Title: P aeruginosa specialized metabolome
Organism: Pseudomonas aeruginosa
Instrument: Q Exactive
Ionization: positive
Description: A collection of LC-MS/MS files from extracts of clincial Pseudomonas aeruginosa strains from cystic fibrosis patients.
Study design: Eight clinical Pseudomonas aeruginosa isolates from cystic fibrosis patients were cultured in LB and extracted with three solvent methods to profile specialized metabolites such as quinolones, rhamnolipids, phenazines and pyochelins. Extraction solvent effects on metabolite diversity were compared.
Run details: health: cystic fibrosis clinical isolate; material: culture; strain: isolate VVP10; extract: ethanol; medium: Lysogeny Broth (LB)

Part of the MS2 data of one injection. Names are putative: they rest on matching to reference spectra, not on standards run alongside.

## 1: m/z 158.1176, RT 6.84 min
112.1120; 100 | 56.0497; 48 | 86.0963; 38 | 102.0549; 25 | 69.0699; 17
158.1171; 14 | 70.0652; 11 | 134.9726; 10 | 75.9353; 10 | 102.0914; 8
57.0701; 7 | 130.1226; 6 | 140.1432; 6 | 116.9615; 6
Ion C8H16NO2+, likely [M+H]+ of C8H15NO2; structure open. Likely class: Carboxylic acids and derivatives.
Peak assignments: 158.1171 C8H16NO2+ precursor; 130.1226 C7H16NO+ loss of CO; 112.1120 C7H14N+ loss of CH2O2; 102.0914 C5H12NO+ loss of C3H4O; 102.0549 C4H8NO2+ loss of C4H8; 86.0963 C5H12N+ loss of C3H4O2; 70.0652 C4H8N+ loss of C4H8O2; 69.0699 C5H9+ loss of C3H7NO2; 57.0701 C4H9+; 56.0497 C3H6N+

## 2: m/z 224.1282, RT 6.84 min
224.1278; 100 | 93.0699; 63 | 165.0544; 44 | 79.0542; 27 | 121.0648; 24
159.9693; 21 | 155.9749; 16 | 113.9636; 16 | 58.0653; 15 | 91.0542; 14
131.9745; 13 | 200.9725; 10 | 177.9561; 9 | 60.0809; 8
Composition C12H18NO3+; not identified further.
Peak assignments: 224.1278 C12H18NO3+ precursor; 165.0544 C9H9O3+ loss of C3H9N; 121.0648 C8H9O+; 93.0699 C7H9+; 91.0542 C7H7+; 79.0542 C6H7+; 60.0809 C3H10N+; 58.0653 C3H8N+

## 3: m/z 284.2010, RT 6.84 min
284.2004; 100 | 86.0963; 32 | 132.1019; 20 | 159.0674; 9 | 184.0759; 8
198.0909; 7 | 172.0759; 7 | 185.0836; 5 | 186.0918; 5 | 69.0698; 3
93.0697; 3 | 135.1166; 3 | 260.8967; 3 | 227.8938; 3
Ion C19H26NO+, likely [M+H]+ of C19H25NO; structure open.
Possible structures for C19H25NO [M+H]+ (probability): CCCCCCCCC=Cc1cc(=O)c2ccccc2[nH]1 (in silico): 0.12; 3-methyl-2-[(E)-non-1-enyl]-3H-quinolin-4-one, CCCCCCCC=CC1=Nc2ccccc2C(=O)C1C: 0.09; not listed: 0.79
Peak assignments: 284.2004 C19H26NO+ precursor; 198.0909 C13H12NO+ loss of C6H14; 186.0918 C12H12NO+ loss of C7H14; 185.0836 C12H11NO+•; 184.0759 C12H10NO+; 172.0759 C11H10NO+; 159.0674 C10H9NO+•; 135.1166 C10H15+; 93.0697 C7H9+; 86.0963 C5H12N+; 69.0698 C5H9+

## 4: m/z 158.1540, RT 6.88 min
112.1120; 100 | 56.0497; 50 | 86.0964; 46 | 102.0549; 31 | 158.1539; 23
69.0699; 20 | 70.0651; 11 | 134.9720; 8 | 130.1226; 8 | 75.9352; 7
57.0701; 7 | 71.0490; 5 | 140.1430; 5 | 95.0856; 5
Ion C9H20NO+, likely [M+H]+ of C9H19NO; structure open.
Peak assignments: 158.1539 C9H20NO+ precursor; 140.1430 C9H18N+ loss of H2O; 130.1226 C7H16NO+ loss of C2H4; 112.1120 C7H14N+ loss of C2H6O; 95.0856 C7H11+ loss of C2H9NO; 86.0964 C5H12N+ loss of C4H8O; 71.0490 C4H7O+ loss of C5H13N; 70.0651 C4H8N+ loss of C5H12O; 69.0699 C5H9+ loss of C4H11NO; 57.0701 C4H9+; 56.0497 C3H6N+

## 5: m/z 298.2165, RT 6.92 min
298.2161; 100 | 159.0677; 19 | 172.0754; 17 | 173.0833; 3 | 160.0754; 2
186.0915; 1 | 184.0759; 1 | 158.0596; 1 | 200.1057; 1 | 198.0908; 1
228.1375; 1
[M+H]+ of C20H27NO; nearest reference CCCCCCCCC=CCc1cc(=O)c2ccccc2[nH]1, or a close isomer. The spectrum does not place double bonds or branches.
Peak assignments: 298.2161 C20H28NO+ precursor; 228.1375 C15H18NO+ loss of C5H10; 198.0908 C13H12NO+; 186.0915 C12H12NO+; 184.0759 C12H10NO+; 173.0833 C11H11NO+•; 172.0754 C11H10NO+; 160.0754 C10H10NO+; 159.0677 C10H9NO+•; 158.0596 C10H8NO+

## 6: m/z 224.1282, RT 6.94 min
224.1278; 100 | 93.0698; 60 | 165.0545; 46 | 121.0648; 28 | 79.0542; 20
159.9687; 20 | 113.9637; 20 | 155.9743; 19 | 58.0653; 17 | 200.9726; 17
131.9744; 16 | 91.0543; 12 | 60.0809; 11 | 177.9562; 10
Composition C12H18NO3+; not identified further.
Peak assignments: 224.1278 C12H18NO3+ precursor; 165.0545 C9H9O3+ loss of C3H9N; 121.0648 C8H9O+; 93.0698 C7H9+; 91.0543 C7H7+; 79.0542 C6H7+; 60.0809 C3H10N+; 58.0653 C3H8N+

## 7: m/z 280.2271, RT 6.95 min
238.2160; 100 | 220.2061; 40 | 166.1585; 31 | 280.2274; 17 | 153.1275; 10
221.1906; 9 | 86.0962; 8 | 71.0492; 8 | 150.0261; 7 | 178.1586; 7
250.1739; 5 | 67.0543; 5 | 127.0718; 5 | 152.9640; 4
Composition C17H30NO2+; not identified further.
Peak assignments: 280.2274 C17H30NO2+ precursor; 238.2160 C15H28NO+ loss of C2H2O; 221.1906 C15H25O+ loss of C2H5NO; 220.2061 C15H26N+ loss of C2H4O2; 178.1586 C12H20N+; 166.1585 C11H20N+; 153.1275 C10H17O+; 86.0962 C5H12N+; 71.0492 C4H7O+; 67.0543 C5H7+

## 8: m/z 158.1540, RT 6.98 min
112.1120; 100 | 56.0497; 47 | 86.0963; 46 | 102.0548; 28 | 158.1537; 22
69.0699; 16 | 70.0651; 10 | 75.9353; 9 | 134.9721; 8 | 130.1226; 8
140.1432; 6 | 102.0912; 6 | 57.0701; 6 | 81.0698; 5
Ion C9H20NO+, likely [M+H]+ of C9H19NO; structure open.
Peak assignments: 158.1537 C9H20NO+ precursor; 140.1432 C9H18N+ loss of H2O; 130.1226 C7H16NO+ loss of C2H4; 112.1120 C7H14N+ loss of C2H6O; 102.0912 C5H12NO+ loss of C4H8; 86.0963 C5H12N+ loss of C4H8O; 81.0698 C6H9+ loss of C3H11NO; 70.0651 C4H8N+ loss of C5H12O; 69.0699 C5H9+ loss of C4H11NO; 57.0701 C4H9+; 56.0497 C3H6N+

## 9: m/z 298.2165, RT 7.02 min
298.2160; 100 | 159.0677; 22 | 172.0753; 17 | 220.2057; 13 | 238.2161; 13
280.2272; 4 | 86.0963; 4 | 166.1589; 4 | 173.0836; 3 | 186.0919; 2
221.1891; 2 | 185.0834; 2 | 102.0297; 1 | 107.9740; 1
Ion C20H28NO+, likely [M+H]+ of C20H27NO; structure open.
Possible structures for C20H27NO [M+H]+ (probability): CCCCCC=CCCCCc1cc(=O)c2ccccc2[nH]1 (in silico): 0.10; not listed: 0.90
Peak assignments: 298.2160 C20H28NO+ precursor; 221.1891 C15H25O+ loss of C5H3N; 186.0919 C12H12NO+; 173.0836 C11H11NO+•; 172.0753 C11H10NO+; 166.1589 C11H20N+; 159.0677 C10H9NO+•; 86.0963 C5H12N+

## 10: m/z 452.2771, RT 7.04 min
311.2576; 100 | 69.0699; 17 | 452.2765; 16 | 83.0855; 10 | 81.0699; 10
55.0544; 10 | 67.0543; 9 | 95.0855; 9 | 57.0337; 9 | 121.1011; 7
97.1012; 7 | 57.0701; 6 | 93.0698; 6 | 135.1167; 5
LPE 16:1, C21H42NO7P, [M+H]+; lysophosphatidylethanolamine by its class-specific fragments.
Peak assignments: 452.2765 C21H43NO7P+ precursor; 311.2576 C19H35O3+; 135.1167 C10H15+; 121.1011 C9H13+; 97.1012 C7H13+; 95.0855 C7H11+; 93.0698 C7H9+; 83.0855 C6H11+; 81.0699 C6H9+; 69.0699 C5H9+; 67.0543 C5H7+; 57.0701 C4H9+; 57.0337 C3H5O+; 55.0544 C4H7+

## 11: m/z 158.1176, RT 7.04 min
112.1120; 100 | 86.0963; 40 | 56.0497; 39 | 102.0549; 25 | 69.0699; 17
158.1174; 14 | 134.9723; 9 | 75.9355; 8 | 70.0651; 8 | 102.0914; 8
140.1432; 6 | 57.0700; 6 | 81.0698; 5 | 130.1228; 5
Ion C8H16NO2+, likely [M+H]+ of C8H15NO2; structure open.
Peak assignments: 158.1174 C8H16NO2+ precursor; 130.1228 C7H16NO+ loss of CO; 112.1120 C7H14N+ loss of CH2O2; 102.0914 C5H12NO+ loss of C3H4O; 102.0549 C4H8NO2+ loss of C4H8; 86.0963 C5H12N+ loss of C3H4O2; 81.0698 C6H9+ loss of C2H7NO2; 70.0651 C4H8N+ loss of C4H8O2; 69.0699 C5H9+ loss of C3H7NO2; 57.0700 C4H9+; 56.0497 C3H6N+

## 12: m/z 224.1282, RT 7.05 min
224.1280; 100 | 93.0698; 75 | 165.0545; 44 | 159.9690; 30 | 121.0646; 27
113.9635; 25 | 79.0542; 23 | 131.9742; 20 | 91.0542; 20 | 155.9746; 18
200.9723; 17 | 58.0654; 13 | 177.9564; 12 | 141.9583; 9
Composition C12H18NO3+; not identified further.
Peak assignments: 224.1280 C12H18NO3+ precursor; 165.0545 C9H9O3+ loss of C3H9N; 121.0646 C8H9O+; 93.0698 C7H9+; 91.0542 C7H7+; 79.0542 C6H7+; 58.0654 C3H8N+

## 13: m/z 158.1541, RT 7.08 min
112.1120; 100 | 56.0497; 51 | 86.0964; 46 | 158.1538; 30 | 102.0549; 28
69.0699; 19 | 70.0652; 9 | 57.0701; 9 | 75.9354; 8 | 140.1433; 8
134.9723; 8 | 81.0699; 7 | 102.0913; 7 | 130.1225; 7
Ion C9H20NO+, likely [M+H]+ of C9H19NO; structure open.
Peak assignments: 158.1538 C9H20NO+ precursor; 140.1433 C9H18N+ loss of H2O; 130.1225 C7H16NO+ loss of C2H4; 112.1120 C7H14N+ loss of C2H6O; 102.0913 C5H12NO+ loss of C4H8; 86.0964 C5H12N+ loss of C4H8O; 81.0699 C6H9+ loss of C3H11NO; 70.0652 C4H8N+ loss of C5H12O; 69.0699 C5H9+ loss of C4H11NO; 57.0701 C4H9+; 56.0497 C3H6N+

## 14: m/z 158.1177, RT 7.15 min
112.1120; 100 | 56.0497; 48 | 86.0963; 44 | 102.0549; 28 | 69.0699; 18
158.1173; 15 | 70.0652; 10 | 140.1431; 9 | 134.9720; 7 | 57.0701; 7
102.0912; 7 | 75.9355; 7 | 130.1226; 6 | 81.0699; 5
Ion C8H16NO2+, likely [M+H]+ of C8H15NO2; structure open.
Peak assignments: 158.1173 C8H16NO2+ precursor; 130.1226 C7H16NO+ loss of CO; 112.1120 C7H14N+ loss of CH2O2; 102.0912 C5H12NO+ loss of C3H4O; 102.0549 C4H8NO2+ loss of C4H8; 86.0963 C5H12N+ loss of C3H4O2; 81.0699 C6H9+ loss of C2H7NO2; 70.0652 C4H8N+ loss of C4H8O2; 69.0699 C5H9+ loss of C3H7NO2; 57.0701 C4H9+; 56.0497 C3H6N+

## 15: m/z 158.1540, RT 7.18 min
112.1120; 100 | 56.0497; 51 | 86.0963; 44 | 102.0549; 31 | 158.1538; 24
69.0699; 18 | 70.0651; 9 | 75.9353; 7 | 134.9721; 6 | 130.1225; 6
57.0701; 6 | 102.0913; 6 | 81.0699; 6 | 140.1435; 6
Ion C9H20NO+, likely [M+H]+ of C9H19NO; structure open.
Peak assignments: 158.1538 C9H20NO+ precursor; 140.1435 C9H18N+ loss of H2O; 130.1225 C7H16NO+ loss of C2H4; 112.1120 C7H14N+ loss of C2H6O; 102.0913 C5H12NO+ loss of C4H8; 86.0963 C5H12N+ loss of C4H8O; 81.0699 C6H9+ loss of C3H11NO; 70.0651 C4H8N+ loss of C5H12O; 69.0699 C5H9+ loss of C4H11NO; 57.0701 C4H9+; 56.0497 C3H6N+

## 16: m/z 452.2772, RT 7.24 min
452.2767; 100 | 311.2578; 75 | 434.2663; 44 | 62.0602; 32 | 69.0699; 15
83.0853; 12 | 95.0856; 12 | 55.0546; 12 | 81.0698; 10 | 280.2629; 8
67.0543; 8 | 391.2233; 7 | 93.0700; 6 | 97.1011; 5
LPE 16:1, C21H42NO7P, [M+H]+; lysophosphatidylethanolamine by its class-specific fragments.
Peak assignments: 452.2767 C21H43NO7P+ precursor; 434.2663 C21H41NO6P+ loss of H2O; 391.2233 C19H36O6P+ loss of C2H7NO; 311.2578 C19H35O3+; 280.2629 C18H34NO+; 97.1011 C7H13+; 95.0856 C7H11+; 93.0700 C7H9+; 83.0853 C6H11+; 81.0698 C6H9+; 69.0699 C5H9+; 67.0543 C5H7+; 62.0602 C2H8NO+; 55.0546 C4H7+

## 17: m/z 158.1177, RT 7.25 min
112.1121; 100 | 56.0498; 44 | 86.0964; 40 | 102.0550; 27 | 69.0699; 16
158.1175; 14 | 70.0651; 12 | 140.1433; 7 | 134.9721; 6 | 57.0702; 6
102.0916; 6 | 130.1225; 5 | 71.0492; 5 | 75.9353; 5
Ion C8H16NO2+, likely [M+H]+ of C8H15NO2; structure open.
Peak assignments: 158.1175 C8H16NO2+ precursor; 130.1225 C7H16NO+ loss of CO; 112.1121 C7H14N+ loss of CH2O2; 102.0916 C5H12NO+ loss of C3H4O; 102.0550 C4H8NO2+ loss of C4H8; 86.0964 C5H12N+ loss of C3H4O2; 71.0492 C4H7O+ loss of C4H9NO; 70.0651 C4H8N+ loss of C4H8O2; 69.0699 C5H9+ loss of C3H7NO2; 57.0702 C4H9+; 56.0498 C3H6N+

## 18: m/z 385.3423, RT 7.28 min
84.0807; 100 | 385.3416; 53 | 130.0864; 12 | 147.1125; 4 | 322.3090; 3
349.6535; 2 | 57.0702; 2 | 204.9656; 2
Ion C22H45N2O3+, likely [M+H]+ of C22H44N2O3; structure open.
Possible structures for C22H44N2O3 [M+H]+ (probability): 2-amino-6-(hexadecanoylamino)hexanoic acid, CCCCCCCCCCCCCCCC(=O)NCCCCC(N)C(=O)O: 0.18; Lys-C16:0, CCCCCCCCCCCCCCCC(=O)NC(CCCCN)C(=O)O: 0.12; not listed: 0.70
Peak assignments: 385.3416 C22H45N2O3+ precursor; 130.0864 C6H12NO2+; 84.0807 C5H10N+

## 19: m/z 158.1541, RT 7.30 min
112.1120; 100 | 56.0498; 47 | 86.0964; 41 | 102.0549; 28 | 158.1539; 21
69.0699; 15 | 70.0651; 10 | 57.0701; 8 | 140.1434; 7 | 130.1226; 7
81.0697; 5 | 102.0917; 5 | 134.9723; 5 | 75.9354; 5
Ion C9H20NO+, likely [M+H]+ of C9H19NO; structure open.
Peak assignments: 158.1539 C9H20NO+ precursor; 140.1434 C9H18N+ loss of H2O; 130.1226 C7H16NO+ loss of C2H4; 112.1120 C7H14N+ loss of C2H6O; 102.0917 C5H12NO+ loss of C4H8; 86.0964 C5H12N+ loss of C4H8O; 81.0697 C6H9+ loss of C3H11NO; 70.0651 C4H8N+ loss of C5H12O; 69.0699 C5H9+ loss of C4H11NO; 57.0701 C4H9+; 56.0498 C3H6N+

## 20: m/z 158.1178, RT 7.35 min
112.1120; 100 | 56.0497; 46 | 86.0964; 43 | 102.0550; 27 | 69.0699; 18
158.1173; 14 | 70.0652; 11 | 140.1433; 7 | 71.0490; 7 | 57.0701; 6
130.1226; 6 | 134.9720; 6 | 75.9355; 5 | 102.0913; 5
Ion C8H16NO2+, likely [M+H]+ of C8H15NO2; structure open.
Peak assignments: 158.1173 C8H16NO2+ precursor; 130.1226 C7H16NO+ loss of CO; 112.1120 C7H14N+ loss of CH2O2; 102.0913 C5H12NO+ loss of C3H4O; 102.0550 C4H8NO2+ loss of C4H8; 86.0964 C5H12N+ loss of C3H4O2; 71.0490 C4H7O+ loss of C4H9NO; 70.0652 C4H8N+ loss of C4H8O2; 69.0699 C5H9+ loss of C3H7NO2; 57.0701 C4H9+; 56.0497 C3H6N+

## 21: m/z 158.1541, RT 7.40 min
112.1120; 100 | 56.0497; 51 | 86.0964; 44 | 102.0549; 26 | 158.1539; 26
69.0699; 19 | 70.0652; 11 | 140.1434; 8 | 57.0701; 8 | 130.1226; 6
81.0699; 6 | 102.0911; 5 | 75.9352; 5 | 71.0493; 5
Ion C9H20NO+, likely [M+H]+ of C9H19NO; structure open.
Peak assignments: 158.1539 C9H20NO+ precursor; 140.1434 C9H18N+ loss of H2O; 130.1226 C7H16NO+ loss of C2H4; 112.1120 C7H14N+ loss of C2H6O; 102.0911 C5H12NO+ loss of C4H8; 86.0964 C5H12N+ loss of C4H8O; 81.0699 C6H9+ loss of C3H11NO; 71.0493 C4H7O+ loss of C5H13N; 70.0652 C4H8N+ loss of C5H12O; 69.0699 C5H9+ loss of C4H11NO; 57.0701 C4H9+; 56.0497 C3H6N+

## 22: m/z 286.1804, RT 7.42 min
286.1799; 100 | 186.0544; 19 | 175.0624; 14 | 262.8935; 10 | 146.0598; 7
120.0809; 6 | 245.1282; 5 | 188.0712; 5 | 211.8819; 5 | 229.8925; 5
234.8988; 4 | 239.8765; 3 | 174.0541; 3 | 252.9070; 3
Ion C18H24NO2+, likely [M+H]+ of C18H23NO2; structure open. Likely class: Quinolines and derivatives.
Possible structures for C18H23NO2 [M+H]+ (probability): 1-hydroxy-2-(non-1-en-1-yl)quinolin-4-one, CCCCCCCC=Cc1cc(=O)c2ccccc2n1O: 0.21; CCCCCCCC=Cc1[nH]c2ccccc2c(=O)c1O (in silico): 0.16; not listed: 0.63
Peak assignments: 286.1799 C18H24NO2+ precursor; 188.0712 C11H10NO2+ loss of C7H14; 186.0544 C11H8NO2+; 175.0624 C10H9NO2+•; 174.0541 C10H8NO2+; 146.0598 C9H8NO+; 120.0809 C8H10N+

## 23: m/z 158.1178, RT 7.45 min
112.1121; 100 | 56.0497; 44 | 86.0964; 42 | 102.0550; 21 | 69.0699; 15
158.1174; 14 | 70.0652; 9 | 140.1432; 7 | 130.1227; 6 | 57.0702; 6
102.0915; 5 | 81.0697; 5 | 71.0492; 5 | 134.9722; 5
Ion C8H16NO2+, likely [M+H]+ of C8H15NO2; structure open.
Peak assignments: 158.1174 C8H16NO2+ precursor; 130.1227 C7H16NO+ loss of CO; 112.1121 C7H14N+ loss of CH2O2; 102.0915 C5H12NO+ loss of C3H4O; 102.0550 C4H8NO2+ loss of C4H8; 86.0964 C5H12N+ loss of C3H4O2; 81.0697 C6H9+ loss of C2H7NO2; 71.0492 C4H7O+ loss of C4H9NO; 70.0652 C4H8N+ loss of C4H8O2; 69.0699 C5H9+ loss of C3H7NO2; 57.0702 C4H9+; 56.0497 C3H6N+

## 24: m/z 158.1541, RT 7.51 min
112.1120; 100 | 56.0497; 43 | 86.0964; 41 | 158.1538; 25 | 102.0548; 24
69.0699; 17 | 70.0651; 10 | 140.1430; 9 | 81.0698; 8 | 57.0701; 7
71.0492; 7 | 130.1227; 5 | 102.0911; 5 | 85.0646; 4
Ion C9H20NO+, likely [M+H]+ of C9H19NO; structure open.
Peak assignments: 158.1538 C9H20NO+ precursor; 140.1430 C9H18N+ loss of H2O; 130.1227 C7H16NO+ loss of C2H4; 112.1120 C7H14N+ loss of C2H6O; 102.0911 C5H12NO+ loss of C4H8; 86.0964 C5H12N+ loss of C4H8O; 85.0646 C5H9O+ loss of C4H11N; 81.0698 C6H9+ loss of C3H11NO; 71.0492 C4H7O+ loss of C5H13N; 70.0651 C4H8N+ loss of C5H12O; 69.0699 C5H9+ loss of C4H11NO; 57.0701 C4H9+; 56.0497 C3H6N+

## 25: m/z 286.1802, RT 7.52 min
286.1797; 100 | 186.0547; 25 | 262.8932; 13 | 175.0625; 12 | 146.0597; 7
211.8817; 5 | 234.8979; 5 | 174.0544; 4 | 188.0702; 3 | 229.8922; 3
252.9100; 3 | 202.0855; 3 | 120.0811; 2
Ion C18H24NO2+, likely [M+H]+ of C18H23NO2; structure open.
Possible structures for C18H23NO2 [M+H]+ (probability): 1-hydroxy-2-(non-1-en-1-yl)quinolin-4-one, CCCCCCCC=Cc1cc(=O)c2ccccc2n1O: 0.21; CCCCCCCC=Cc1[nH]c2ccccc2c(=O)c1O (in silico): 0.16; not listed: 0.63
Peak assignments: 286.1797 C18H24NO2+ precursor; 202.0855 C12H12NO2+ loss of C6H12; 188.0702 C11H10NO2+ loss of C7H14; 186.0547 C11H8NO2+; 175.0625 C10H9NO2+•; 174.0544 C10H8NO2+; 146.0597 C9H8NO+; 120.0811 C8H10N+

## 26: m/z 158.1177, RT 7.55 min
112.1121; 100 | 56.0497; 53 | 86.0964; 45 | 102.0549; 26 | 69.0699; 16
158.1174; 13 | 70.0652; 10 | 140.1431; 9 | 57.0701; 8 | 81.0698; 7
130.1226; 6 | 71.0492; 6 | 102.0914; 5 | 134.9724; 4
Ion C8H16NO2+, likely [M+H]+ of C8H15NO2; structure open.
Peak assignments: 158.1174 C8H16NO2+ precursor; 130.1226 C7H16NO+ loss of CO; 112.1121 C7H14N+ loss of CH2O2; 102.0914 C5H12NO+ loss of C3H4O; 102.0549 C4H8NO2+ loss of C4H8; 86.0964 C5H12N+ loss of C3H4O2; 81.0698 C6H9+ loss of C2H7NO2; 71.0492 C4H7O+ loss of C4H9NO; 70.0652 C4H8N+ loss of C4H8O2; 69.0699 C5H9+ loss of C3H7NO2; 57.0701 C4H9+; 56.0497 C3H6N+

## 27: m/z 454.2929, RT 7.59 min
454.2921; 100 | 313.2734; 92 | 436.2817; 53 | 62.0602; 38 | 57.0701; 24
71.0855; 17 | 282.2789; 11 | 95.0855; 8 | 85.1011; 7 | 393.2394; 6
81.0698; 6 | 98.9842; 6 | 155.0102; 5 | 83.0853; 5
LPE 16:0, C21H44NO7P, [M+H]+; lysophosphatidylethanolamine by its class-specific fragments.
Peak assignments: 454.2921 C21H45NO7P+ precursor; 436.2817 C21H43NO6P+ loss of H2O; 393.2394 C19H38O6P+ loss of C2H7NO; 313.2734 C19H37O3+; 282.2789 C18H36NO+; 155.0102 C3H8O5P+; 98.9842 H4O4P+; 95.0855 C7H11+; 85.1011 C6H13+; 83.0853 C6H11+; 81.0698 C6H9+; 71.0855 C5H11+; 62.0602 C2H8NO+; 57.0701 C4H9+

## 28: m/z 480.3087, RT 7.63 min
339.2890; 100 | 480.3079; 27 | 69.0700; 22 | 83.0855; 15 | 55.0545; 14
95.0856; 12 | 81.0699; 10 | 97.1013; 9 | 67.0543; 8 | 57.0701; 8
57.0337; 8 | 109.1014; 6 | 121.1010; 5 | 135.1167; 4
Level 3: LPE 18:1 | C23H46NO7P | [M+H]+. Double-bond position and branching are not determined.
Peak assignments: 480.3079 C23H47NO7P+ precursor; 339.2890 C21H39O3+; 135.1167 C10H15+; 121.1010 C9H13+; 109.1014 C8H13+; 97.1013 C7H13+; 95.0856 C7H11+; 83.0855 C6H11+; 81.0699 C6H9+; 69.0700 C5H9+; 67.0543 C5H7+; 57.0701 C4H9+; 57.0337 C3H5O+; 55.0545 C4H7+

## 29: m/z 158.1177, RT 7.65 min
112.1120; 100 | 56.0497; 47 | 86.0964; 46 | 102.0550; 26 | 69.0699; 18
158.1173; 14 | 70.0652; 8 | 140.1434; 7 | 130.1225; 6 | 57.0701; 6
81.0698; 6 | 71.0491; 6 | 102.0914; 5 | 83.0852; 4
Ion C8H16NO2+, likely [M+H]+ of C8H15NO2; structure open.
Peak assignments: 158.1173 C8H16NO2+ precursor; 130.1225 C7H16NO+ loss of CO; 112.1120 C7H14N+ loss of CH2O2; 102.0914 C5H12NO+ loss of C3H4O; 102.0550 C4H8NO2+ loss of C4H8; 86.0964 C5H12N+ loss of C3H4O2; 81.0698 C6H9+ loss of C2H7NO2; 71.0491 C4H7O+ loss of C4H9NO; 70.0652 C4H8N+ loss of C4H8O2; 69.0699 C5H9+ loss of C3H7NO2; 57.0701 C4H9+; 56.0497 C3H6N+

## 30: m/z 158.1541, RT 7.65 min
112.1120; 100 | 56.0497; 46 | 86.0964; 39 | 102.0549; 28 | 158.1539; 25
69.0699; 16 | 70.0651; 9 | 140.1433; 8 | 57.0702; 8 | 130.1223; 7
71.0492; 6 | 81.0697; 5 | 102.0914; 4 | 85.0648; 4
Ion C9H20NO+, likely [M+H]+ of C9H19NO; structure open.
Peak assignments: 158.1539 C9H20NO+ precursor; 140.1433 C9H18N+ loss of H2O; 130.1223 C7H16NO+ loss of C2H4; 112.1120 C7H14N+ loss of C2H6O; 102.0914 C5H12NO+ loss of C4H8; 86.0964 C5H12N+ loss of C4H8O; 81.0697 C6H9+ loss of C3H11NO; 71.0492 C4H7O+ loss of C5H13N; 70.0651 C4H8N+ loss of C5H12O; 69.0699 C5H9+ loss of C4H11NO; 57.0702 C4H9+; 56.0497 C3H6N+
